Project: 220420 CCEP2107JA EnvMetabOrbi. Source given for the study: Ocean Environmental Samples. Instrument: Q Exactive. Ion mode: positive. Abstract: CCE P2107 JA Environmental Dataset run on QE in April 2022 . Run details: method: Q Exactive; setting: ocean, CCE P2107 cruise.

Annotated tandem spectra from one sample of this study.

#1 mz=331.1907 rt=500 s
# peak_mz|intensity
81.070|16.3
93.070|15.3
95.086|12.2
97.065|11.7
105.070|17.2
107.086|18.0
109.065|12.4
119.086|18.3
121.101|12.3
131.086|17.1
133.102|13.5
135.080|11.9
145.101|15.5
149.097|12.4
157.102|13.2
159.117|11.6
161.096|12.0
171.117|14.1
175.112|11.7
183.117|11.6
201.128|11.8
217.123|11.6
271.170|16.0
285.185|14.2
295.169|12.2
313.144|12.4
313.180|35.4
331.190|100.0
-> The ion is C20H27O4+. Confidence 1.00.
Fragment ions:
331.190 C20H27O4+ (precursor)
313.180 C20H25O3+ loss of H2O
295.169 C20H23O2+ loss of 2 H2O
285.185 C19H25O2+ loss of CH2O2
271.170 C18H23O2+ loss of C2H4O2
217.123 C14H17O2+
201.128 C14H17O+
183.117 C14H15+
175.112 C12H15O+
171.117 C13H15+
161.096 C11H13O+
159.117 C12H15+
157.102 C12H13+
149.097 C10H13O+
131.086 C10H11+
119.086 C9H11+
109.065 C7H9O+
107.086 C8H11+
105.070 C8H9+
97.065 C6H9O+
95.086 C7H11+
93.070 C7H9+
81.070 C6H9+

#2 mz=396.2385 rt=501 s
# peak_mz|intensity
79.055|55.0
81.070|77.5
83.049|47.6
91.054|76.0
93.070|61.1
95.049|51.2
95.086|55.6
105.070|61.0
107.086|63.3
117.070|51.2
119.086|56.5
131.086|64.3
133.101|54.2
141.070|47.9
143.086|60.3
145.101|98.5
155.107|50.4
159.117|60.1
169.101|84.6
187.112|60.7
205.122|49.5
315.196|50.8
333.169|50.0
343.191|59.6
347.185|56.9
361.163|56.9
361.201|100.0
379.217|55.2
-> C21H34NO6+; most likely C21H30O6 as [M+NH4]+. No structure assigned. Confidence 0.96.
Fragment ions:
361.201 C21H29O5+ loss of H2O + NH3
347.185 C20H27O5+ loss of CH7NO
343.191 C21H27O4+ loss of 2 H2O + NH3
333.169 C19H25O5+ loss of C2H9NO
315.196 C20H27O3+ loss of CH7NO3
205.122 C13H17O2+
187.112 C13H15O+
169.101 C13H13+
159.117 C12H15+
155.107 C9H15O2+
143.086 C11H11+
141.070 C11H9+
131.086 C10H11+
119.086 C9H11+
117.070 C9H9+
107.086 C8H11+
105.070 C8H9+
95.086 C7H11+
95.049 C6H7O+
93.070 C7H9+
91.054 C7H7+
83.049 C5H7O+
81.070 C6H9+
79.055 C6H7+

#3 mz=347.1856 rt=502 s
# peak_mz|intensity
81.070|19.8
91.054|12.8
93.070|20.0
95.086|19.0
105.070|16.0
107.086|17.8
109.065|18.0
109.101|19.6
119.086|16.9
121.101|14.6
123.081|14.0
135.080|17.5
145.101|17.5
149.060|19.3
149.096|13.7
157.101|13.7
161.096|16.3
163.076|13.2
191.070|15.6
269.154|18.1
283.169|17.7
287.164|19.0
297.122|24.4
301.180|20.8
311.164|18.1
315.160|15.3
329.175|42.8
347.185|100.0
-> The ion is C20H27O5+. Confidence 1.00.
Fragment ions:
347.185 C20H27O5+ (precursor)
329.175 C20H25O4+ loss of H2O
315.160 C19H23O4+ loss of CH4O
311.164 C20H23O3+ loss of 2 H2O
301.180 C19H25O3+ loss of CH2O2
287.164 C18H23O3+ loss of C2H4O2
283.169 C19H23O2+ loss of CH2O2 + H2O
269.154 C18H21O2+ loss of C2H6O3
191.070 C11H11O3+
163.076 C10H11O2+
161.096 C11H13O+
157.101 C12H13+
149.096 C10H13O+
149.060 C9H9O2+
123.081 C8H11O+
119.086 C9H11+
109.101 C8H13+
109.065 C7H9O+
107.086 C8H11+
105.070 C8H9+
95.086 C7H11+
93.070 C7H9+
91.054 C7H7+
81.070 C6H9+
